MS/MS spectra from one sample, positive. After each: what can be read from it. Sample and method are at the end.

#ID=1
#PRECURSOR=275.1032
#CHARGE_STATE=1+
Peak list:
	add_peak(122.0643, 4)
	add_peak(173.1075, 4) <C11H13N2+>
	add_peak(184.0755, 4) <C12H10NO+>
	add_peak(186.0872, 6)
	add_peak(189.1003, 3)
	add_peak(201.1014, 5)
	add_peak(229.0973, 19) <C13H13N2O2+>
	add_peak(257.0920, 82) <C14H13N2O3+>
	add_peak(258.0951, 11)
	add_peak(275.1031, 100) <precursor>
Call: Likely formula C14H14N2O4 ([M+H]+, ion C14H15N2O4+). Class: Pyridines and derivatives. (p = 0.94). RT = 3.6 min

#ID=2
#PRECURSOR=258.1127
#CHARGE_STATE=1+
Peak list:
	add_peak(168.0813, 5) <C12H10N+>
	add_peak(196.1123, 14) <C14H14N+>
	add_peak(197.1146, 4)
	add_peak(212.1069, 9) <C14H14NO+>
	add_peak(240.1033, 100) <C15H14NO2+>
	add_peak(241.1059, 17)
	add_peak(258.1128, 94) <precursor>
Call: Likely formula C15H15NO3 ([M+H]+, ion C15H16NO3+). (p = 0.96). RT = 2.2 min

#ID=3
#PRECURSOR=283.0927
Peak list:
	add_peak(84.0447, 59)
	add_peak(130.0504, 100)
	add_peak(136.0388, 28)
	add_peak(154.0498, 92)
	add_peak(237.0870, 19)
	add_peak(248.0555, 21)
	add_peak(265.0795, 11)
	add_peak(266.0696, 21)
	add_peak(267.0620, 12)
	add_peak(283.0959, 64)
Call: Unassigned. RT = 0.7 min

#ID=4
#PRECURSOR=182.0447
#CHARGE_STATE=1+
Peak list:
	add_peak(97.9683, 6)
	add_peak(108.0459, 4)
	add_peak(113.9639, 12)
	add_peak(136.0392, 5) <C7H6NO2+>
	add_peak(138.0565, 4)
	add_peak(164.0348, 100) <C8H6NO3+>
	add_peak(182.0452, 53) <precursor>
Call: Likely formula C8H7NO4 ([M+H]+, ion C8H8NO4+). (p = 0.95). RT = 1.4 min

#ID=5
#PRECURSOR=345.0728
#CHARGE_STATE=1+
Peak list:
	add_peak(207.0559, 14) <C13H7N2O+>
	add_peak(235.0524, 15)
	add_peak(247.0595, 4) <C13H11O5+>
	add_peak(263.0467, 27)
	add_peak(291.0371, 16) <C13H9NO7+•>
	add_peak(309.0506, 60) <C16H9N2O5+>
	add_peak(310.0533, 12)
	add_peak(327.0610, 66) <C16H11N2O6+>
	add_peak(328.0648, 20)
	add_peak(345.0716, 100) <precursor>
Call: Likely formula C16H12N2O7 ([M+H]+, ion C16H13N2O7+). (p = 0.95). RT = 1.0 min

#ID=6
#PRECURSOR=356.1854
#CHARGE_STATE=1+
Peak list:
	add_peak(134.0244, 5) <C7H4NO2+>
	add_peak(152.0363, 4)
	add_peak(254.1120, 4)
	add_peak(270.1153, 9)
	add_peak(282.1119, 16) <C17H16NO3+>
	add_peak(282.1949, 3)
	add_peak(328.1889, 4)
	add_peak(338.1753, 30) <C21H24NO3+>
	add_peak(339.1740, 10)
	add_peak(356.1850, 100) <precursor>
Call: Composition C21H26NO4+; not identified further. (p = 0.95). RT = 6.4 min

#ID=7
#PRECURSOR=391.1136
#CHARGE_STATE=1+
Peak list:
	add_peak(136.0399, 16) <C7H6NO2+>
	add_peak(178.0500, 45) <C9H8NO3+>
	add_peak(179.0539, 5)
	add_peak(196.0609, 100) <C9H10NO4+>
	add_peak(197.0636, 9)
Call: Composition C18H19N2O8+; not identified further. Class: Benzene and substituted derivatives. (p = 1.00). RT = 1.9 min

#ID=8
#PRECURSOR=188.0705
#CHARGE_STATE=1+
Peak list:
	add_peak(117.0582, 13) <C8H7N+•>
	add_peak(118.0657, 26) <C8H8N+>
	add_peak(142.0635, 22)
	add_peak(143.0727, 19) <C10H9N+•>
	add_peak(144.0804, 34) <C10H10N+>
	add_peak(146.0597, 84) <C9H8NO+>
	add_peak(163.9410, 14)
	add_peak(178.0579, 12)
	add_peak(181.9472, 11)
	add_peak(188.0702, 100) <precursor>
Call: Composition C11H10NO2+; not identified further. (p = 0.98). RT = 1.2 min

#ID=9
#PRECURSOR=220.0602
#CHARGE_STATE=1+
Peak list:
	add_peak(132.0431, 7)
	add_peak(162.0514, 7)
	add_peak(173.0740, 8)
	add_peak(174.0557, 33) <C10H8NO2+>
	add_peak(199.0187, 7)
	add_peak(202.0091, 9)
	add_peak(202.0501, 85) <C11H8NO3+>
	add_peak(203.0495, 10)
	add_peak(212.1636, 7)
	add_peak(220.0616, 100) <precursor>
Call: Likely formula C11H9NO4 ([M+H]+, ion C11H10NO4+). (p = 0.92). RT = 2.5 min

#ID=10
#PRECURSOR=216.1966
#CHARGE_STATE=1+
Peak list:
	add_peak(87.0452, 8)
	add_peak(125.9662, 5)
	add_peak(147.0865, 3)
	add_peak(156.1751, 10) <C10H22N+>
	add_peak(157.1763, 4)
	add_peak(174.1863, 89) <C10H24NO+>
	add_peak(192.9691, 4)
	add_peak(198.1161, 4)
	add_peak(198.1858, 15) <C12H24NO+>
	add_peak(216.1964, 100) <precursor>
Call: Likely formula C12H25NO2 ([M+H]+, ion C12H26NO2+). Class: Carboxylic acids and derivatives. (p = 0.98). RT = 4.4 min.
Possible structures for C12H25NO2 [M+H]+ (probability): CCCCCCCCN(CCO)C(C)=O (in silico) (0.20); not listed (0.80)

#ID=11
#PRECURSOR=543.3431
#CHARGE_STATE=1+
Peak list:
	add_peak(135.1205, 8)
	add_peak(199.1423, 7)
	add_peak(309.2576, 53) <C23H33+>
	add_peak(310.2605, 13)
	add_peak(337.2528, 12) <C24H33O+>
	add_peak(355.2644, 23) <C24H35O2+>
	add_peak(356.2652, 7)
	add_peak(373.2731, 10) <C24H37O3+>
	add_peak(526.3186, 100) <C31H44NO6+>
	add_peak(527.3176, 29)
Call: Likely formula C31H43NO6 ([M+NH4]+, ion C31H47N2O6+). Class: Steroids and steroid derivatives. (p = 0.94). RT = 5.2 min.
Possible structures for C31H43NO6 [M+NH4]+ (probability): Cc1ccc(OC(=O)CCC(C)C2CCC3C4CCC5CC(O)CCC5(C)C4CC(=O)C23C)c([N+](=O)[O-])c1 (in silico) (0.13); not listed (0.87)

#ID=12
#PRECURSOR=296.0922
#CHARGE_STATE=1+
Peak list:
	add_peak(115.0550, 5) <C9H7+>
	add_peak(161.1190, 6)
	add_peak(194.0903, 15)
	add_peak(222.0927, 17) <C15H12NO+>
	add_peak(234.1198, 5)
	add_peak(250.0882, 31)
	add_peak(277.2176, 7)
	add_peak(278.0809, 72) <C17H12NO3+>
	add_peak(279.0836, 20)
	add_peak(296.0934, 100) <precursor>
Call: Composition C17H14NO4+; not identified further. (p = 0.90). RT = 4.1 min

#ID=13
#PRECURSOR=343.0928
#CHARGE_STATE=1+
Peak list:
	add_peak(192.0692, 5)
	add_peak(207.0916, 6) <C14H11N2+>
	add_peak(251.0812, 6) <C15H11N2O2+>
	add_peak(263.0819, 16) <C16H11N2O2+>
	add_peak(279.0761, 21) <C16H11N2O3+>
	add_peak(307.0714, 84) <C17H11N2O4+>
	add_peak(308.0735, 11)
	add_peak(325.0824, 89) <C17H13N2O5+>
	add_peak(326.0848, 18)
	add_peak(343.0926, 100) <precursor>
Call: Likely formula C17H14N2O6 ([M+H]+, ion C17H15N2O6+). (p = 0.85). RT = 2.1 min

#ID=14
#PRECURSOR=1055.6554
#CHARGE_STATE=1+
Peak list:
	add_peak(321.2577, 6) <C24H33+>
	add_peak(339.2694, 15) <C24H35O+>
	add_peak(492.3115, 100) <C31H42NO4+>
	add_peak(493.3147, 35)
	add_peak(494.3144, 6)
	add_peak(510.3206, 25) <C31H44NO5+>
	add_peak(511.3239, 9)
	add_peak(528.3326, 64)
	add_peak(529.3353, 21)
	add_peak(1055.6592, 8) <precursor>
Call: Composition C62H91N2O12+; not identified further. (p = 0.92). RT = 5.5 min

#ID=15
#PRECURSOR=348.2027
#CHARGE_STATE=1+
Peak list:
	add_peak(93.0702, 20) <C7H9+>
	add_peak(125.0963, 5) <C8H13O+>
	add_peak(133.0990, 7)
	add_peak(151.1121, 100) <C10H15O+>
	add_peak(173.1282, 7)
	add_peak(211.1333, 60) <C12H19O3+>
	add_peak(212.1405, 14)
	add_peak(228.1710, 5)
	add_peak(271.1565, 5)
	add_peak(293.1613, 5) <C13H25O7+>
Call: Likely formula C16H26O7 ([M+NH4]+, ion C16H30NO7+). (p = 0.93). RT = 4.1 min

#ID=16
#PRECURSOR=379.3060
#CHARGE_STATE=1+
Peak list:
	add_peak(85.1009, 8) <C6H13+>
	add_peak(89.0596, 51) <C4H9O2+>
	add_peak(133.0856, 59)
	add_peak(151.0944, 7)
	add_peak(177.1114, 12)
	add_peak(239.1493, 100) <C10H23O6+>
	add_peak(240.1519, 12)
	add_peak(341.2214, 4)
	add_peak(359.2314, 4)
	add_peak(379.3016, 16) <precursor>
Call: Likely formula C20H42O6 ([M+H]+, ion C20H43O6+). Class: Organooxygen compounds. (p = 0.96). RT = 5.8 min.
Possible structures for C20H42O6 [M+H]+ (probability): 2-[2-[2-[2-(2-decoxyethoxy)ethoxy]ethoxy]ethoxy]ethanol, CCCCCCCCCCOCCOCCOCCOCCOCCO (0.43); CCCCCCCCC(C)OCCOCCOCCOCCOCCO (0.17); CCCCCCC(C)CCOCCOCCOCCOCCOCCO (0.04); not listed (0.36)

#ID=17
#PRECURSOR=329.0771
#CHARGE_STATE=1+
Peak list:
	add_peak(196.0396, 8)
	add_peak(209.0727, 7)
	add_peak(237.0632, 6)
	add_peak(249.0666, 22) <C15H9N2O2+>
	add_peak(265.0608, 25) <C15H9N2O3+>
	add_peak(293.0551, 87) <C16H9N2O4+>
	add_peak(294.0587, 14)
	add_peak(311.0671, 100) <C16H11N2O5+>
	add_peak(312.0706, 12)
	add_peak(329.0760, 63) <precursor>
Call: Likely formula C16H12N2O6 ([M+H]+, ion C16H13N2O6+). (p = 0.97). RT = 1.5 min.
Possible structures for C16H12N2O6 [M+H]+ (probability): Actinocin, Cc1c2oc3c(C)ccc(C(=O)O)c3nc-2c(C(=O)O)c(N)c1=O (0.11); not listed (0.89)

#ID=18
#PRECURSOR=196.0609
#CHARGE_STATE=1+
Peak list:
	add_peak(108.0444, 5) <C6H6NO+>
	add_peak(136.0396, 41) <C7H6NO2+>
	add_peak(137.0432, 3)
	add_peak(152.0722, 3)
	add_peak(178.0498, 68) <C9H8NO3+>
	add_peak(179.0530, 6)
	add_peak(196.0607, 100) <precursor>
Call: Composition C9H10NO4+; not identified further. (p = 1.00). RT = 1.8 min

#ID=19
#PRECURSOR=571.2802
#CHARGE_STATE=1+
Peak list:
	add_peak(135.0443, 6) <C8H7O2+>
	add_peak(201.0542, 37) <C12H9O3+>
	add_peak(202.0586, 5)
	add_peak(286.1443, 100) <C17H20NO3+>
	add_peak(287.1469, 17)
Call: Composition C34H39N2O6+; not identified further. Class: Benzodioxoles. (p = 1.00). RT = 4.9 min

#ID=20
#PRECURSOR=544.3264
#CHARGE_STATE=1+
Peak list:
	add_peak(199.1483, 12) <C15H19+>
	add_peak(218.0825, 9) <C12H12NO3+>
	add_peak(319.2414, 11) <C24H31+>
	add_peak(337.2532, 28) <C24H33O+>
	add_peak(490.2934, 100) <C28H42O7+•>
	add_peak(491.2992, 27)
	add_peak(508.3054, 63) <C31H42NO5+>
	add_peak(509.3091, 20)
	add_peak(526.3158, 34) <C31H44NO6+>
	add_peak(544.3251, 23) <precursor>
Call: Likely formula C31H45NO7 ([M+H]+, ion C31H46NO7+). Class: Steroids and steroid derivatives. (p = 0.97). RT = 4.8 min.
Possible structures for C31H45NO7 [M+H]+ (probability): CC(CCC(=O)Nc1ccc(O)c(C(=O)O)c1)C1CCC2C3C(O)CC4CC(O)CCC4(C)C3CC(O)C12C (in silico) (0.18); not listed (0.82)

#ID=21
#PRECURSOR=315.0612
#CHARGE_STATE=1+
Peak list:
	add_peak(179.0607, 9) <C12H7N2+>
	add_peak(195.0569, 8)
	add_peak(223.0511, 4)
	add_peak(235.0512, 21)
	add_peak(251.0456, 14)
	add_peak(279.0403, 68)
	add_peak(280.0427, 10)
	add_peak(297.0509, 100) <C15H9N2O5+>
	add_peak(298.0553, 15)
	add_peak(315.0616, 93) <precursor>
Call: Likely formula C15H10N2O6 ([M+H]+, ion C15H11N2O6+). (p = 0.99). RT = 1.8 min

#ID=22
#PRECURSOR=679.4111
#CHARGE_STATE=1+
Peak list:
	add_peak(87.0436, 8) <C4H7O2+>
	add_peak(89.0598, 53) <C4H9O2+>
	add_peak(131.0691, 8)
	add_peak(133.0856, 76)
	add_peak(175.0978, 6)
	add_peak(177.1119, 41)
	add_peak(221.1404, 11)
	add_peak(265.1646, 7) <C12H25O6+>
	add_peak(309.1891, 7)
	add_peak(679.4106, 100) <precursor>
Call: Composition C30H63O16+; not identified further. Class: Organooxygen compounds. (p = 0.98). RT = 3.0 min

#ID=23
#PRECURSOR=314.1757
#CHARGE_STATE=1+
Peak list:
	add_peak(86.0960, 7) <C5H12N+>
	add_peak(112.0762, 4) <C6H10NO+>
	add_peak(131.0487, 77) <C9H7O+>
	add_peak(132.0542, 7)
	add_peak(135.0431, 14)
	add_peak(138.0914, 17) <C8H12NO+>
	add_peak(161.0598, 29) <C10H9O2+>
	add_peak(162.0627, 5)
	add_peak(187.0749, 6) <C12H11O2+>
	add_peak(314.1753, 100) <precursor>
Call: Composition C19H24NO3+; not identified further. Class: Benzodioxoles. (p = 1.00). RT = 5.3 min

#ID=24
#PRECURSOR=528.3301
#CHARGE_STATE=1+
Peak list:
	add_peak(236.0927, 12) <C12H14NO4+>
	add_peak(321.2601, 6)
	add_peak(337.2508, 8)
	add_peak(339.2690, 14) <C24H35O+>
	add_peak(492.3106, 100) <C31H42NO4+>
	add_peak(493.3131, 26)
	add_peak(508.3034, 23)
	add_peak(510.3225, 33) <C31H44NO5+>
	add_peak(511.3271, 10)
	add_peak(528.3305, 10) <precursor>
Call: Likely formula C31H45NO6 ([M+H]+, ion C31H46NO6+). Class: Steroids and steroid derivatives. (p = 0.99). RT = 5.5 min.
Possible structures for C31H45NO6 [M+H]+ (probability): CC(CCC(=O)Nc1ccc(O)c(C(=O)O)c1)C1CCC2C3CCC4CC(O)CCC4(C)C3CC(O)C12C (in silico) (0.12); CC(CCC(=O)Nc1ccc(O)c(C(=O)O)c1)C1CCC2C3C(O)CC4CC(O)CCC4(C)C3CCC12C (0.07); not listed (0.81)

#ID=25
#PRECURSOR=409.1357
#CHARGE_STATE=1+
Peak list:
	add_peak(162.0787, 5)
	add_peak(164.0315, 6)
	add_peak(181.0986, 6) <C6H14FN2O3+>
	add_peak(185.0530, 6)
	add_peak(259.0970, 6) <C15H15O4+>
	add_peak(301.0944, 21) <C17H12F3N2+>
	add_peak(391.1261, 69) <C20H18F3N2O3+>
	add_peak(392.1335, 18) <C20H19F3N2O3+•>
	add_peak(407.1891, 20)
	add_peak(409.1359, 100) <precursor>
Call: Ion C20H20F3N2O4+; neutral C20H19F3N2O4, RDBE 11; structure open. RT = 2.3 min

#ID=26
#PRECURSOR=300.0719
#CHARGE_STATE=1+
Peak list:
	add_peak(120.0450, 14) <C7H6NO+>
	add_peak(148.0394, 62) <C8H6NO2+>
	add_peak(149.0432, 8)
	add_peak(153.0418, 6)
	add_peak(166.0500, 100) <C8H8NO3+>
	add_peak(167.0545, 10)
	add_peak(236.0560, 7) <C11H10NO5+>
	add_peak(254.0670, 15) <C11H12NO6+>
	add_peak(282.0606, 8) <C12H12NO7+>
	add_peak(300.0715, 27) <precursor>
Call: Likely formula C12H13NO8 ([M+H]+, ion C12H14NO8+). (p = 0.92). RT = 1.4 min

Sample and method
Sample origin: Homo sapiens
Instrument: maXis impact HD
Method: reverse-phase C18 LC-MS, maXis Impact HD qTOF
Material: stool (fecal swab)
Extract: 90% ethanol-water
Study: American Gut Phase 1 - Metabolomics
